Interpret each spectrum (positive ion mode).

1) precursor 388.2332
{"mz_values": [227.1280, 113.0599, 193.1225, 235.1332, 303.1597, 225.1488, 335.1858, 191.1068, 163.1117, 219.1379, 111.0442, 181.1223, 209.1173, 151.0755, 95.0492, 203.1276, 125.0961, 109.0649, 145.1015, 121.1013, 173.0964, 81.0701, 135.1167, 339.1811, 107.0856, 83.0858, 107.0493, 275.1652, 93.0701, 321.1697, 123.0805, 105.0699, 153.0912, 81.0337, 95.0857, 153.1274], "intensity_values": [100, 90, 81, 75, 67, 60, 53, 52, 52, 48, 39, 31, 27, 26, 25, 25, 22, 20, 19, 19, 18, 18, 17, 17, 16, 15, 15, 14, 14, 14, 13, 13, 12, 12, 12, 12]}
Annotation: Ion C19H34NO7+, likely [M+NH4]+ of C19H30O7; structure open. Confidence 0.93. Observed at 8.8 min.
Peak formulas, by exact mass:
  81.0337 C5H5O+
  81.0701 C6H9+
  83.0858 C6H11+
  93.0701 C7H9+
  95.0492 C6H7O+
  95.0857 C7H11+
  105.0699 C8H9+
  107.0493 C7H7O+
  107.0856 C8H11+
  109.0649 C7H9O+
  111.0442 C6H7O2+
  113.0599 C6H9O2+
  123.0805 C8H11O+
  125.0961 C8H13O+
  135.1167 C10H15+
  145.1015 C11H13+
  151.0755 C9H11O2+
  153.0912 C9H13O2+
  153.1274 C10H17O+
  163.1117 C11H15O+
  173.0964 C12H13O+
  181.1223 C11H17O2+
  191.1068 C12H15O2+
  193.1225 C12H17O2+
  203.1276 C10H19O4+
  209.1173 C12H17O3+
  225.1488 C13H21O3+
  227.1280 C12H19O4+
  275.1652 C17H23O3+
  303.1597 C18H23O4+
  321.1697 C18H25O5+
  335.1858 C19H27O5+
  339.1811 C18H27O6+

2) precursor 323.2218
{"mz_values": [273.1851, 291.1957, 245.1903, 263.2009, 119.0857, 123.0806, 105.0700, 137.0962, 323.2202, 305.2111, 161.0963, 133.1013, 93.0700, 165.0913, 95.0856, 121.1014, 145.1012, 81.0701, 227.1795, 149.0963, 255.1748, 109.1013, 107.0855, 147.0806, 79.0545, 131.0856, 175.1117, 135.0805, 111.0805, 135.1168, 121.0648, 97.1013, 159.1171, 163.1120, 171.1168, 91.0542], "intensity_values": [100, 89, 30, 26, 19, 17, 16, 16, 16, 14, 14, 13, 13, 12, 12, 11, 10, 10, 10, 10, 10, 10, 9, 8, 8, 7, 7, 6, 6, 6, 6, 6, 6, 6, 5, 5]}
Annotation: Composition C19H31O4+; not identified further. Confidence 1.00. Observed at 8.8 min.
Peak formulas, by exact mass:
  79.0545 C6H7+
  81.0701 C6H9+
  91.0542 C7H7+
  93.0700 C7H9+
  95.0856 C7H11+
  97.1013 C7H13+
  105.0700 C8H9+
  107.0855 C8H11+
  109.1013 C8H13+
  111.0805 C7H11O+
  119.0857 C9H11+
  121.0648 C8H9O+
  123.0806 C8H11O+
  131.0856 C10H11+
  133.1013 C10H13+
  135.0805 C9H11O+
  135.1168 C10H15+
  137.0962 C9H13O+
  145.1012 C11H13+
  147.0806 C10H11O+
  149.0963 C10H13O+
  159.1171 C12H15+
  161.0963 C11H13O+
  163.1120 C11H15O+
  165.0913 C10H13O2+
  171.1168 C13H15+
  175.1117 C12H15O+
  227.1795 C17H23+
  245.1903 C17H25O+
  255.1748 C18H23O+
  263.2009 C17H27O2+
  273.1851 C18H25O2+
  291.1957 C18H27O3+
  305.2111 C19H29O3+
  323.2202 C19H31O4+ precursor

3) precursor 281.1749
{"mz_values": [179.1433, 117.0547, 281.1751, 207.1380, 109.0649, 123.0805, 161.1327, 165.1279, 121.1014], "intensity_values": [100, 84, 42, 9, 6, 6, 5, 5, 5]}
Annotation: Composition C16H25O4+; not identified further. Confidence 0.97. Observed at 8.8 min.
Peak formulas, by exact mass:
  109.0649 C7H9O+
  117.0547 C5H9O3+
  123.0805 C8H11O+
  161.1327 C12H17+
  165.1279 C11H17O+
  179.1433 C12H19O+
  207.1380 C13H19O2+
  281.1751 C16H25O4+ precursor

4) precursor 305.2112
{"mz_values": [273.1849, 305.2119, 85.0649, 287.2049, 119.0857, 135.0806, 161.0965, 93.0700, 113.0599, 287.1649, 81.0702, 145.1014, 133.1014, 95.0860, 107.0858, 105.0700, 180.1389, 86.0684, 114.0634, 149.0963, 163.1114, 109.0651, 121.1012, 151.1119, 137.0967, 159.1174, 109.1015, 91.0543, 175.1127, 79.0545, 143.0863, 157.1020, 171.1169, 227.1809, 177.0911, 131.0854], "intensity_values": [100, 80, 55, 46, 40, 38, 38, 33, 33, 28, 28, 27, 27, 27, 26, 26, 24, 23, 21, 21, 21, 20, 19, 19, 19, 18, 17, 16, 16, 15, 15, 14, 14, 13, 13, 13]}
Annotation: Composition C19H29O3+; not identified further. Confidence 0.99. Observed at 8.8 min.
Peak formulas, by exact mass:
  79.0545 C6H7+
  81.0702 C6H9+
  85.0649 C5H9O+
  91.0543 C7H7+
  93.0700 C7H9+
  95.0860 C7H11+
  105.0700 C8H9+
  107.0858 C8H11+
  109.0651 C7H9O+
  109.1015 C8H13+
  113.0599 C6H9O2+
  119.0857 C9H11+
  131.0854 C10H11+
  133.1014 C10H13+
  135.0806 C9H11O+
  137.0967 C9H13O+
  143.0863 C11H11+
  145.1014 C11H13+
  149.0963 C10H13O+
  151.1119 C10H15O+
  157.1020 C12H13+
  159.1174 C12H15+
  161.0965 C11H13O+
  163.1114 C11H15O+
  171.1169 C13H15+
  175.1127 C12H15O+
  177.0911 C11H13O2+
  273.1849 C18H25O2+
  305.2119 C19H29O3+ precursor
Candidates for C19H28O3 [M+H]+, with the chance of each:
  methyl 12-hexa-1,3-dienoxydodeca-6,9,11-trienoate, CCC=CC=COC=CC=CCC=CCCCCC(=O)OC, p=0.05
  CCC=CC=C1C(=O)C=CC1CCCCCCCC(=O)OC, p=0.04
  none of these, p=0.91

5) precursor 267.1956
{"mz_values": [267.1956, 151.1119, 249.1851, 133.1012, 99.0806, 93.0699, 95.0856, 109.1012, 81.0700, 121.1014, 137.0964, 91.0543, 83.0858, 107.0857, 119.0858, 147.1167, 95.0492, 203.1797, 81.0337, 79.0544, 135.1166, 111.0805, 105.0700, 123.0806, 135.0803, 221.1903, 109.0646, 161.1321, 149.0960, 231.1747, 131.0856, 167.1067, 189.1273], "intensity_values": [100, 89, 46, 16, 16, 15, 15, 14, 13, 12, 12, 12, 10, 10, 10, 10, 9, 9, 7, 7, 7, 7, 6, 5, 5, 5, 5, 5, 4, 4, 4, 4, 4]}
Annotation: Composition C16H27O3+; not identified further. Confidence 1.00. Observed at 8.8 min.
Peak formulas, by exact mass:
  79.0544 C6H7+
  81.0337 C5H5O+
  81.0700 C6H9+
  83.0858 C6H11+
  91.0543 C7H7+
  93.0699 C7H9+
  95.0492 C6H7O+
  95.0856 C7H11+
  99.0806 C6H11O+
  105.0700 C8H9+
  107.0857 C8H11+
  109.0646 C7H9O+
  109.1012 C8H13+
  111.0805 C7H11O+
  119.0858 C9H11+
  123.0806 C8H11O+
  131.0856 C10H11+
  133.1012 C10H13+
  135.0803 C9H11O+
  135.1166 C10H15+
  137.0964 C9H13O+
  147.1167 C11H15+
  149.0960 C10H13O+
  151.1119 C10H15O+
  161.1321 C12H17+
  167.1067 C10H15O2+
  189.1273 C13H17O+
  203.1797 C15H23+
  221.1903 C15H25O+
  231.1747 C16H23O+
  249.1851 C16H25O2+
  267.1956 C16H27O3+ precursor

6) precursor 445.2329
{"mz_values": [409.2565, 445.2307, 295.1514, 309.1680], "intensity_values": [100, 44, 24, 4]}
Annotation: Unassigned. Observed at 8.8 min.

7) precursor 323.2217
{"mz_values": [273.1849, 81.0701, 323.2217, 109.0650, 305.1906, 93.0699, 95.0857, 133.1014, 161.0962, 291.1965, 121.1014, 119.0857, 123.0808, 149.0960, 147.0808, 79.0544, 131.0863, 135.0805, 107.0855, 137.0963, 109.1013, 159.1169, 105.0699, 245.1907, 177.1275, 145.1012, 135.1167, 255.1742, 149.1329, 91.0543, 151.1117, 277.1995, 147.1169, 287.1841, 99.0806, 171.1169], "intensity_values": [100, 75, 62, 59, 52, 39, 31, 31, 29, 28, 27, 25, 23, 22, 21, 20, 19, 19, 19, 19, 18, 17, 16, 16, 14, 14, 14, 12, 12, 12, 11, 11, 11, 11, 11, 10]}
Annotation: Composition C19H31O4+; not identified further. Confidence 1.00. Observed at 8.9 min.
Peak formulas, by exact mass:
  79.0544 C6H7+
  81.0701 C6H9+
  91.0543 C7H7+
  93.0699 C7H9+
  95.0857 C7H11+
  99.0806 C6H11O+
  105.0699 C8H9+
  107.0855 C8H11+
  109.0650 C7H9O+
  109.1013 C8H13+
  119.0857 C9H11+
  123.0808 C8H11O+
  131.0863 C10H11+
  133.1014 C10H13+
  135.0805 C9H11O+
  135.1167 C10H15+
  137.0963 C9H13O+
  145.1012 C11H13+
  147.0808 C10H11O+
  147.1169 C11H15+
  149.0960 C10H13O+
  149.1329 C11H17+
  151.1117 C10H15O+
  159.1169 C12H15+
  161.0962 C11H13O+
  171.1169 C13H15+
  177.1275 C12H17O+
  245.1907 C17H25O+
  255.1742 C18H23O+
  273.1849 C18H25O2+
  291.1965 C18H27O3+
  323.2217 C19H31O4+ precursor

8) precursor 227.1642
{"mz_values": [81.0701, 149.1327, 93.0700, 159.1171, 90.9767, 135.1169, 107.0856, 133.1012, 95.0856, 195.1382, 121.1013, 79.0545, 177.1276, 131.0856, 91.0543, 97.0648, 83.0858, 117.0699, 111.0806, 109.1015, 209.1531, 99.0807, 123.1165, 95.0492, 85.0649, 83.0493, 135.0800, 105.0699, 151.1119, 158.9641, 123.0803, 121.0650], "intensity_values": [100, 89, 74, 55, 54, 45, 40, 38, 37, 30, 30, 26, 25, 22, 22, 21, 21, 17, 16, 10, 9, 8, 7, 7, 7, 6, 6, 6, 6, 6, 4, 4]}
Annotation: Composition C13H23O3+; not identified further. Confidence 1.00. Observed at 8.9 min.
Peak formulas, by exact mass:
  79.0545 C6H7+
  81.0701 C6H9+
  83.0493 C5H7O+
  83.0858 C6H11+
  85.0649 C5H9O+
  91.0543 C7H7+
  93.0700 C7H9+
  95.0492 C6H7O+
  95.0856 C7H11+
  97.0648 C6H9O+
  99.0807 C6H11O+
  105.0699 C8H9+
  107.0856 C8H11+
  109.1015 C8H13+
  111.0806 C7H11O+
  117.0699 C9H9+
  121.0650 C8H9O+
  123.0803 C8H11O+
  123.1165 C9H15+
  131.0856 C10H11+
  133.1012 C10H13+
  135.1169 C10H15+
  149.1327 C11H17+
  151.1119 C10H15O+
  159.1171 C12H15+
  177.1276 C12H17O+
  195.1382 C12H19O2+
  209.1531 C13H21O2+

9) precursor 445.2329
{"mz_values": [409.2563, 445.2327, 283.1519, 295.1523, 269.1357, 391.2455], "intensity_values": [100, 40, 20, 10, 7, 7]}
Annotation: No confident match or formula. Observed at 8.9 min.

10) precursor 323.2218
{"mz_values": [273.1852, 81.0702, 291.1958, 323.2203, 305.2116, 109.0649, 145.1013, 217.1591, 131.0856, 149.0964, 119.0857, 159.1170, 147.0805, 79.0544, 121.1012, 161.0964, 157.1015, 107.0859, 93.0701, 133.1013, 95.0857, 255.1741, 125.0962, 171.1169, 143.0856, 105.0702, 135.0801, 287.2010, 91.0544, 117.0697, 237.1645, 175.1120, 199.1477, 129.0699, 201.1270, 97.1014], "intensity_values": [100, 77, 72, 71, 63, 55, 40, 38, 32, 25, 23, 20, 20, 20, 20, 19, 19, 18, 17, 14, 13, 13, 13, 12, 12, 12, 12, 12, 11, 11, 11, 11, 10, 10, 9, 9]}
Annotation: Composition C19H31O4+; not identified further. Confidence 1.00. Observed at 8.9 min.
Peak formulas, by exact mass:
  79.0544 C6H7+
  81.0702 C6H9+
  91.0544 C7H7+
  93.0701 C7H9+
  95.0857 C7H11+
  97.1014 C7H13+
  105.0702 C8H9+
  107.0859 C8H11+
  109.0649 C7H9O+
  117.0697 C9H9+
  119.0857 C9H11+
  125.0962 C8H13O+
  129.0699 C10H9+
  131.0856 C10H11+
  133.1013 C10H13+
  135.0801 C9H11O+
  143.0856 C11H11+
  145.1013 C11H13+
  147.0805 C10H11O+
  149.0964 C10H13O+
  157.1015 C12H13+
  159.1170 C12H15+
  161.0964 C11H13O+
  171.1169 C13H15+
  175.1120 C12H15O+
  217.1591 C15H21O+
  237.1645 C18H21+
  255.1741 C18H23O+
  273.1852 C18H25O2+
  287.2010 C19H27O2+
  291.1958 C18H27O3+
  305.2116 C19H29O3+
  323.2203 C19H31O4+ precursor

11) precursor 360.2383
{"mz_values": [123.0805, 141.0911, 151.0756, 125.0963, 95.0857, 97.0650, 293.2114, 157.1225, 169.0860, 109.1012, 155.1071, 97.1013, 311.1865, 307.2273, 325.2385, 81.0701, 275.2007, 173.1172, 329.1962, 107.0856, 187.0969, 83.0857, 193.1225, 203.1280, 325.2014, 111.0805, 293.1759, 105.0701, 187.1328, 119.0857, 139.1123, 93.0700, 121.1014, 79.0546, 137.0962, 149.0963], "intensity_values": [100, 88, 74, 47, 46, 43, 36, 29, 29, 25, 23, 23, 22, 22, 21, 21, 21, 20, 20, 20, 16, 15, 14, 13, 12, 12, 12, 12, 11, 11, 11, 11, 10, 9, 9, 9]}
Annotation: Composition C18H34NO6+; not identified further. Confidence 0.98. Observed at 8.9 min.
Peak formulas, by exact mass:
  79.0546 C6H7+
  81.0701 C6H9+
  83.0857 C6H11+
  93.0700 C7H9+
  95.0857 C7H11+
  97.0650 C6H9O+
  97.1013 C7H13+
  105.0701 C8H9+
  107.0856 C8H11+
  109.1012 C8H13+
  111.0805 C7H11O+
  119.0857 C9H11+
  123.0805 C8H11O+
  125.0963 C8H13O+
  137.0962 C9H13O+
  139.1123 C9H15O+
  141.0911 C8H13O2+
  149.0963 C10H13O+
  151.0756 C9H11O2+
  155.1071 C9H15O2+
  157.1225 C9H17O2+
  169.0860 C9H13O3+
  173.1172 C9H17O3+
  187.0969 C9H15O4+
  187.1328 C10H19O3+
  193.1225 C12H17O2+
  203.1280 C10H19O4+
  293.1759 C17H25O4+
  311.1865 C17H27O5+
  325.2014 C18H29O5+
  329.1962 C17H29O6+

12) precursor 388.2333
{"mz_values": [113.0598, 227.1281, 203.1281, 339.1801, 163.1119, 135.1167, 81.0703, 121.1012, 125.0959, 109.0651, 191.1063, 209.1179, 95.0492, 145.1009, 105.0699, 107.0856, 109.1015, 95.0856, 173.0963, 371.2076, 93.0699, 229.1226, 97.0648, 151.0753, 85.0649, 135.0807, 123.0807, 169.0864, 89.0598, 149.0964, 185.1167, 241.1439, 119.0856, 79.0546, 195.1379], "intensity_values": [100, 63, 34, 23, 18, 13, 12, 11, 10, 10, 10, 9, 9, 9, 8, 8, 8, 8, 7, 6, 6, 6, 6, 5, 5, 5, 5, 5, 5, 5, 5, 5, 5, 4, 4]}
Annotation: Ion C19H34NO7+, likely [M+NH4]+ of C19H30O7; structure open. Confidence 0.97. Observed at 9.0 min.
Peak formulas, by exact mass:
  79.0546 C6H7+
  81.0703 C6H9+
  85.0649 C5H9O+
  89.0598 C4H9O2+
  93.0699 C7H9+
  95.0492 C6H7O+
  95.0856 C7H11+
  97.0648 C6H9O+
  105.0699 C8H9+
  107.0856 C8H11+
  109.0651 C7H9O+
  109.1015 C8H13+
  113.0598 C6H9O2+
  119.0856 C9H11+
  123.0807 C8H11O+
  125.0959 C8H13O+
  135.0807 C9H11O+
  135.1167 C10H15+
  145.1009 C11H13+
  149.0964 C10H13O+
  151.0753 C9H11O2+
  163.1119 C11H15O+
  169.0864 C9H13O3+
  173.0963 C12H13O+
  185.1167 C10H17O3+
  191.1063 C12H15O2+
  195.1379 C12H19O2+
  203.1281 C10H19O4+
  209.1179 C12H17O3+
  227.1281 C12H19O4+
  241.1439 C13H21O4+
  339.1801 C18H27O6+
  371.2076 C19H31O7+

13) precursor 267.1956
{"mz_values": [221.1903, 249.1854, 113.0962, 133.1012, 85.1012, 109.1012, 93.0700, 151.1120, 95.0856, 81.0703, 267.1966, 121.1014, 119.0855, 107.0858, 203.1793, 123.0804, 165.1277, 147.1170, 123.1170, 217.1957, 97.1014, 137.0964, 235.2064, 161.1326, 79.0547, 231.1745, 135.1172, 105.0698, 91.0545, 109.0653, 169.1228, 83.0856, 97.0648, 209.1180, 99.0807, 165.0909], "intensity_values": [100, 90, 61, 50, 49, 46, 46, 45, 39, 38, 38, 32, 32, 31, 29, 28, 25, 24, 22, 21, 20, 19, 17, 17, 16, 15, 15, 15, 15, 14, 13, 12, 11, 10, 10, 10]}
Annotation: Composition C16H27O3+; not identified further. Possibly formed in the source. Confidence 1.00. Observed at 9.0 min.
Peak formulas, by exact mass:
  79.0547 C6H7+
  81.0703 C6H9+
  83.0856 C6H11+
  85.1012 C6H13+
  91.0545 C7H7+
  93.0700 C7H9+
  95.0856 C7H11+
  97.0648 C6H9O+
  97.1014 C7H13+
  99.0807 C6H11O+
  105.0698 C8H9+
  107.0858 C8H11+
  109.0653 C7H9O+
  109.1012 C8H13+
  113.0962 C7H13O+
  119.0855 C9H11+
  123.0804 C8H11O+
  123.1170 C9H15+
  133.1012 C10H13+
  135.1172 C10H15+
  137.0964 C9H13O+
  147.1170 C11H15+
  151.1120 C10H15O+
  161.1326 C12H17+
  165.0909 C10H13O2+
  165.1277 C11H17O+
  169.1228 C10H17O2+
  203.1793 C15H23+
  209.1180 C12H17O3+
  221.1903 C15H25O+
  231.1745 C16H23O+
  249.1854 C16H25O2+
  267.1966 C16H27O3+ precursor

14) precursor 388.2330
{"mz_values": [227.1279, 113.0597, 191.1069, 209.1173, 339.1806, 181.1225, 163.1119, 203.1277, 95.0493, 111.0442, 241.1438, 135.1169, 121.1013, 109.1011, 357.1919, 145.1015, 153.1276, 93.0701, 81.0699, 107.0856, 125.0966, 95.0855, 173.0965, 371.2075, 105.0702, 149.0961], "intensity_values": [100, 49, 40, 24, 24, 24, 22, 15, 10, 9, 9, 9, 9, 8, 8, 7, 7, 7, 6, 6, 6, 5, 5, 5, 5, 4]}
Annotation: Ion C19H34NO7+, likely [M+NH4]+ of C19H30O7; structure open. Confidence 0.99. Observed at 9.1 min.
Peak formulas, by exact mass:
  81.0699 C6H9+
  93.0701 C7H9+
  95.0493 C6H7O+
  95.0855 C7H11+
  105.0702 C8H9+
  107.0856 C8H11+
  109.1011 C8H13+
  111.0442 C6H7O2+
  113.0597 C6H9O2+
  125.0966 C8H13O+
  135.1169 C10H15+
  145.1015 C11H13+
  149.0961 C10H13O+
  153.1276 C10H17O+
  163.1119 C11H15O+
  173.0965 C12H13O+
  181.1225 C11H17O2+
  191.1069 C12H15O2+
  203.1277 C10H19O4+
  209.1173 C12H17O3+
  227.1279 C12H19O4+
  241.1438 C13H21O4+
  339.1806 C18H27O6+
  357.1919 C18H29O7+
  371.2075 C19H31O7+

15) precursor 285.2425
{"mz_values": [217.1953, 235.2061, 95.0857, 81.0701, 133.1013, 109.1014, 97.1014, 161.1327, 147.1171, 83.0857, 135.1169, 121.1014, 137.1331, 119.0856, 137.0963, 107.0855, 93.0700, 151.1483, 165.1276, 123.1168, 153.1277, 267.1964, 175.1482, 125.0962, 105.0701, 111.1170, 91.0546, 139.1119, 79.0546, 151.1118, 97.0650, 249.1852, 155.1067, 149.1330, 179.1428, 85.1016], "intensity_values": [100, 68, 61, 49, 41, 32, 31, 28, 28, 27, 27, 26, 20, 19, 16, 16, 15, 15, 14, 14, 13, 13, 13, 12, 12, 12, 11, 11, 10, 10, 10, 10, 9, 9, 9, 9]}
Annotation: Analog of Nephrosteranic acid (CCCCCCCCCCCC1OC(=O)C(C)C1C(=O)O); mass difference -13.9793, +H2 -O. Formula C17H32O3, [M+H]+. The link is tentative. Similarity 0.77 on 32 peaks. Observed at 9.1 min.
Peak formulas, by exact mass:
  79.0546 C6H7+
  81.0701 C6H9+
  83.0857 C6H11+
  91.0546 C7H7+
  93.0700 C7H9+
  95.0857 C7H11+
  97.0650 C6H9O+
  97.1014 C7H13+
  105.0701 C8H9+
  107.0855 C8H11+
  109.1014 C8H13+
  119.0856 C9H11+
  123.1168 C9H15+
  133.1013 C10H13+
  135.1169 C10H15+
  137.0963 C9H13O+
  137.1331 C10H17+
  147.1171 C11H15+
  149.1330 C11H17+
  151.1118 C10H15O+
  155.1067 C9H15O2+
  217.1953 C16H25+
  235.2061 C16H27O+

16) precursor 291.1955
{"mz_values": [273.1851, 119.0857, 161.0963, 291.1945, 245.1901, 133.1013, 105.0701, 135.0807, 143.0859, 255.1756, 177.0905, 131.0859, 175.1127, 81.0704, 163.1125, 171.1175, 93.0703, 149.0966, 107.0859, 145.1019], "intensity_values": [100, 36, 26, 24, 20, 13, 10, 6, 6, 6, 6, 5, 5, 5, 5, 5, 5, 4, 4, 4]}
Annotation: Composition C18H27O3+; not identified further. Confidence 1.00. Observed at 9.1 min.
Peak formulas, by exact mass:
  81.0704 C6H9+
  93.0703 C7H9+
  105.0701 C8H9+
  107.0859 C8H11+
  119.0857 C9H11+
  131.0859 C10H11+
  133.1013 C10H13+
  135.0807 C9H11O+
  143.0859 C11H11+
  145.1019 C11H13+
  149.0966 C10H13O+
  161.0963 C11H13O+
  163.1125 C11H15O+
  171.1175 C13H15+
  175.1127 C12H15O+
  177.0905 C11H13O2+
  245.1901 C17H25O+
  273.1851 C18H25O2+
  291.1945 C18H27O3+ precursor

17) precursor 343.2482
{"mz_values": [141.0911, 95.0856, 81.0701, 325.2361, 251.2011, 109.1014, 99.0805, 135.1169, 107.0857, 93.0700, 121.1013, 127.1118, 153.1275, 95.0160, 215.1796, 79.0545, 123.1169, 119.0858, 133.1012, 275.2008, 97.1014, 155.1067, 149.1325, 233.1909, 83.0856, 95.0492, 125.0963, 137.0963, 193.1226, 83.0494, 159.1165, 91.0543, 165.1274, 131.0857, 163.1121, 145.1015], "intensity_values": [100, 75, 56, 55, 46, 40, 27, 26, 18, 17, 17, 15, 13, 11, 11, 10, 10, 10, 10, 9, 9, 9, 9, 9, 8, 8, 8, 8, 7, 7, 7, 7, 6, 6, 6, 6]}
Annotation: Ion C19H35O5+, likely [M+H]+ of C19H34O5; structure open. Confidence 0.84. Observed at 9.1 min.
Peak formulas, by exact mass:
  79.0545 C6H7+
  81.0701 C6H9+
  83.0494 C5H7O+
  83.0856 C6H11+
  91.0543 C7H7+
  93.0700 C7H9+
  95.0492 C6H7O+
  95.0856 C7H11+
  97.1014 C7H13+
  99.0805 C6H11O+
  107.0857 C8H11+
  109.1014 C8H13+
  119.0858 C9H11+
  123.1169 C9H15+
  125.0963 C8H13O+
  127.1118 C8H15O+
  131.0857 C10H11+
  133.1012 C10H13+
  135.1169 C10H15+
  137.0963 C9H13O+
  141.0911 C8H13O2+
  145.1015 C11H13+
  149.1325 C11H17+
  153.1275 C10H17O+
  155.1067 C9H15O2+
  159.1165 C12H15+
  163.1121 C11H15O+
  165.1274 C11H17O+
  215.1796 C16H23+
  233.1909 C16H25O+
  251.2011 C16H27O2+
  275.2008 C18H27O2+

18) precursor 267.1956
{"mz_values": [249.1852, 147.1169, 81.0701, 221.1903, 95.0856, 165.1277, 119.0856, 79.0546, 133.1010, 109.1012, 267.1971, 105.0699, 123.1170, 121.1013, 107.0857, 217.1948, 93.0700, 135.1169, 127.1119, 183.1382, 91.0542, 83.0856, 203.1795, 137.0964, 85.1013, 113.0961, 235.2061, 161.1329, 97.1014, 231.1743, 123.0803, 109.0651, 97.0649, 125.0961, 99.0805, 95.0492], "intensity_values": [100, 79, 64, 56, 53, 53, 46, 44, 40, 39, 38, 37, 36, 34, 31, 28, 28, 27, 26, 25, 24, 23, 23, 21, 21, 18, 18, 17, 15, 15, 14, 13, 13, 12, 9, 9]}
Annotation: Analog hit: b-Caryophyllene oxide | C=C1CCC2OC2(C)CCC2C1CC2(C)C | [M+H]+ | delta +46.0055 | +CH2O2. So [M+H]+ of C16H26O3. The scaffold is a hypothesis. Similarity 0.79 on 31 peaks. Observed at 9.1 min.
Peak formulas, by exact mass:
  79.0546 C6H7+
  81.0701 C6H9+
  83.0856 C6H11+
  91.0542 C7H7+
  93.0700 C7H9+
  95.0492 C6H7O+
  95.0856 C7H11+
  97.0649 C6H9O+
  97.1014 C7H13+
  105.0699 C8H9+
  107.0857 C8H11+
  109.0651 C7H9O+
  109.1012 C8H13+
  113.0961 C7H13O+
  119.0856 C9H11+
  123.0803 C8H11O+
  123.1170 C9H15+
  125.0961 C8H13O+
  133.1010 C10H13+
  135.1169 C10H15+
  137.0964 C9H13O+
  147.1169 C11H15+
  161.1329 C12H17+
  165.1277 C11H17O+
  183.1382 C11H19O2+
  203.1795 C15H23+
  221.1903 C15H25O+
  249.1852 C16H25O2+
  267.1971 C16H27O3+ precursor

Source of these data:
Acquired on: Q Exactive
Preparation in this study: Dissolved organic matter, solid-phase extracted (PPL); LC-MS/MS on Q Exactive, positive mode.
Material: dissolved organic matter
Method: Q Exactive, positive mode, MS2
Dataset: DOM Interlab-LCMS Lab1
Tags: DOM, Interlab compariso
Repository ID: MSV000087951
